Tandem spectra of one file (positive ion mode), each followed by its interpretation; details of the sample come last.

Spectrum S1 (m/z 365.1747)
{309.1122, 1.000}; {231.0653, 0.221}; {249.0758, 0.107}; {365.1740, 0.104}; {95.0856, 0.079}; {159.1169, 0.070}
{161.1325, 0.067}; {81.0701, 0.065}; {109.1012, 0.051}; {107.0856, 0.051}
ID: Tentative composition C23H25O4+. Retention time: 349 s.
Peak assignments: 365.1740 precursor | 309.1122 C19H17O4+ (loss of C4H8) | 231.0653 C13H11O4+ | 161.1325 C12H17+ | 109.1012 C8H13+ | 107.0856 C8H11+ | 95.0856 C7H11+ | 81.0701 C6H9+

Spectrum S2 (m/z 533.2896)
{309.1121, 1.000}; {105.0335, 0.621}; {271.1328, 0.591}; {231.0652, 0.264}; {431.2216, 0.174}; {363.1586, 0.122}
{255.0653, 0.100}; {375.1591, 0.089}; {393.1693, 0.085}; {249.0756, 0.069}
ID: Ion formula C33H41O6+; adduct and structure open. Retention time: 349 s.
Peak assignments: 431.2216 C28H31O4+ | 393.1693 C24H25O5+ | 375.1591 C24H23O4+ | 363.1586 C23H23O4+ | 309.1121 C19H17O4+ | 271.1328 C17H19O3+ | 255.0653 C15H11O4+ | 249.0756 C13H13O5+ | 231.0652 C13H11O4+ | 105.0335 C7H5O+

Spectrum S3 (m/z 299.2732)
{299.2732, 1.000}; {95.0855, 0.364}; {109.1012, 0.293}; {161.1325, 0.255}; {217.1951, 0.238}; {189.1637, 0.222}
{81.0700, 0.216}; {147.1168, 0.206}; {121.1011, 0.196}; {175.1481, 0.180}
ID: Ion formula C22H35+; adduct and structure open. Retention time: 349 s.
Peak assignments: 299.2732 precursor | 217.1951 C16H25+ (loss of C6H10) | 189.1637 C14H21+ | 175.1481 C13H19+ | 161.1325 C12H17+ | 147.1168 C11H15+ | 109.1012 C8H13+ | 95.0855 C7H11+ | 81.0700 C6H9+

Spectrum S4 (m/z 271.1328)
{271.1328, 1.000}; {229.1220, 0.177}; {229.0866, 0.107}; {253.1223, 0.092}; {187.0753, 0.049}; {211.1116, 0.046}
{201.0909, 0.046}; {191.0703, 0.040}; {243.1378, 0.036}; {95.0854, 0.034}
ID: Ion formula C17H19O3+; adduct and structure open. Retention time: 350 s.
Peak assignments: 271.1328 precursor | 253.1223 C17H17O2+ (loss of H2O) | 243.1378 C16H19O2+ (loss of CO) | 229.1220 C15H17O2+ (loss of C2H2O) | 229.0866 C14H13O3+ (loss of C3H6) | 211.1116 C15H15O+ (loss of C2H4O2) | 201.0909 C13H13O2+ (loss of C4H6O) | 191.0703 C11H11O3+ (loss of C6H8) | 187.0753 C12H11O2+ (loss of C5H8O) | 95.0854 C7H11+

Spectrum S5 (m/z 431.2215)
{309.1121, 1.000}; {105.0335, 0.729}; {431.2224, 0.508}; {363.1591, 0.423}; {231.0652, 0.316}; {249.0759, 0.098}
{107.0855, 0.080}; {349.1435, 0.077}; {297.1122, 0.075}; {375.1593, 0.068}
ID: Ion formula C28H31O4+; adduct and structure open. Class: Benzene and substituted derivatives. Retention time: 350 s.
Peak assignments: 431.2224 precursor | 375.1593 C24H23O4+ (loss of C4H8) | 363.1591 C23H23O4+ (loss of C5H8) | 349.1435 C22H21O4+ (loss of C6H10) | 309.1121 C19H17O4+ | 297.1122 C18H17O4+ | 231.0652 C13H11O4+ | 107.0855 C8H11+ | 105.0335 C7H5O+

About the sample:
Source given for the study: environmental samples
Mass spectrometer: Q Exactive
Run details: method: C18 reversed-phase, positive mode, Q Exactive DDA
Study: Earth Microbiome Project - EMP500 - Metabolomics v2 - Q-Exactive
